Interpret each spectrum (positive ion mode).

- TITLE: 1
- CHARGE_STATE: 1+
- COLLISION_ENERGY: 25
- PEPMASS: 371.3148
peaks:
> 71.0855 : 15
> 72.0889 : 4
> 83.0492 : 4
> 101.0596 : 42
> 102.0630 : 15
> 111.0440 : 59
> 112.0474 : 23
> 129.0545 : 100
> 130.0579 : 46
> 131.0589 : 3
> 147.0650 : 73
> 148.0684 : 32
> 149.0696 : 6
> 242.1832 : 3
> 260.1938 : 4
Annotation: Tentative: Di(2-ethylhexyl) adipate (C22H42O4, [M+H]+), CCCCC(CC)COC(=O)CCCCC(=O)OCC(CC)CCCC, or a close isomer. Class: Fatty Acyls. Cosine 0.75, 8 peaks. Eluted at 1308 s.

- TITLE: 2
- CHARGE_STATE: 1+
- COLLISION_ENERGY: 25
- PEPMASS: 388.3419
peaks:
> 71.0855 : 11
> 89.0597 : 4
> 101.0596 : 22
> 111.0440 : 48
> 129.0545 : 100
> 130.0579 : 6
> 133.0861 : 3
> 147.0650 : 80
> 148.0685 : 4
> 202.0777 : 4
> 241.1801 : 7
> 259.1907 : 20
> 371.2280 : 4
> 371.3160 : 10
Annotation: Di(2-ethylhexyl) adipate, CCCCC(CC)COC(=O)CCCCC(=O)OCC(CC)CCCC or a close isomer (C22H42O4, [M+NH4]+). Class: Fatty Acyls. (p = 0.93). Eluted at 1309 s.
Structure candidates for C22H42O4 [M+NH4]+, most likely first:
- 45% Di(2-ethylhexyl) adipate, CCCCC(CC)COC(=O)CCCCC(=O)OCC(CC)CCCC
- 55% none of these

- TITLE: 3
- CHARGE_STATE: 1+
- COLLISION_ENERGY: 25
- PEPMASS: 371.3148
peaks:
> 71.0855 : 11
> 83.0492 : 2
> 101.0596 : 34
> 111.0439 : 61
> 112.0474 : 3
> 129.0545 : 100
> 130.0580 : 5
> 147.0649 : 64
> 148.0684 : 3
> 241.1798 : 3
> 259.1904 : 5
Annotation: Level 2: Di(2-ethylhexyl) adipate | C22H42O4 | [M+H]+ | C(C)CCC(CC)COC(=O)CCCCC(=O)OCC(CC)CCCC. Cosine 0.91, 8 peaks. Eluted at 1307 s.

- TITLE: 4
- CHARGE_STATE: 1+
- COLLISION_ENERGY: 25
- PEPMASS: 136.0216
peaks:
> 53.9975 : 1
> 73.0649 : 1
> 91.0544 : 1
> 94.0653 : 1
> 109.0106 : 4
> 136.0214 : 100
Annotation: Ion formula C7H6NS+; adduct and structure open. (p = 0.97). Eluted at 1309 s.

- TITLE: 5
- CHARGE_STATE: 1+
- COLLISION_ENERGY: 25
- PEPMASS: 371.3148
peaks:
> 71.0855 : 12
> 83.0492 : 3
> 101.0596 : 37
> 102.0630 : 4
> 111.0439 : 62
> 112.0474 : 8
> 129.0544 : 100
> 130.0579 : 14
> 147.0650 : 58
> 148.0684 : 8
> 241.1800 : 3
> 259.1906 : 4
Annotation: Level 2: Di(2-ethylhexyl) adipate | C22H42O4 | [M+H]+ | CCCCC(CC)COC(=O)CCCCC(=O)OCC(CC)CCCC. Compound class: Lipids and lipid-like molecules / Fatty Acyls. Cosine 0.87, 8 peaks. Eluted at 1308 s.

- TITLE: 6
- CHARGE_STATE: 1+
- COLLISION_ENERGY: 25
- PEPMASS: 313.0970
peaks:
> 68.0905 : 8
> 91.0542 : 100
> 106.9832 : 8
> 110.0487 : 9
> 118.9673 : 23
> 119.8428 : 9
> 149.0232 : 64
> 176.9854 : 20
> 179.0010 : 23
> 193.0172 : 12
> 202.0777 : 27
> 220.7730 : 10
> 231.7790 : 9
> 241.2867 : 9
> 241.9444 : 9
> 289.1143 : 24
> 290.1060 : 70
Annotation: Unassigned. Eluted at 1312 s.

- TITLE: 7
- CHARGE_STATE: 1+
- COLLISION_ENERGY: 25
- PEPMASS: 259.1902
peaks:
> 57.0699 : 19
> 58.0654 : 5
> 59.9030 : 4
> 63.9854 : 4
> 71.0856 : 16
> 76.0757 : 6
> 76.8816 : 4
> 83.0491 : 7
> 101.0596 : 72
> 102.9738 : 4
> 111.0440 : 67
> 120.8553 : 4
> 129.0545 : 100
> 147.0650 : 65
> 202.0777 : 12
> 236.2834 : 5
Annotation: Ion formula C14H27O4+; adduct and structure open. Class: Fatty Acyls. (p = 1.00). Eluted at 1307 s.

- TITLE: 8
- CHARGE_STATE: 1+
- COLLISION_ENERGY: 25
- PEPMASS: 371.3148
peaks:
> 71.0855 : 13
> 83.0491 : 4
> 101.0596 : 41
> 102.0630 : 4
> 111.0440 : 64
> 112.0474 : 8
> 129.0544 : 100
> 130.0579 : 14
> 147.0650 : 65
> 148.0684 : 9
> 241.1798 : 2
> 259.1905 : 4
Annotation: [M+H]+, C22H42O4, CCCCC(CC)COC(=O)CCCCC(=O)OCC(CC)CCCC, Di(2-ethylhexyl) adipate [level 2]. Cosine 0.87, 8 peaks. Eluted at 1299 s.

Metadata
Species: Homo sapiens
Acquired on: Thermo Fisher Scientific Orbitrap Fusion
This injection: material: breast milk; extract: methanol; clinical group: maternal vitamin D deficient (25-D <20 ng/mL); chromatography: Reversed phase; Phenomenex Luna C18 (100 mm x 1 mm, 3-micron, 100 angstrom Pore); sample source: Maternal Breast Milk MS Ionization; vitamin d status: Low
Project: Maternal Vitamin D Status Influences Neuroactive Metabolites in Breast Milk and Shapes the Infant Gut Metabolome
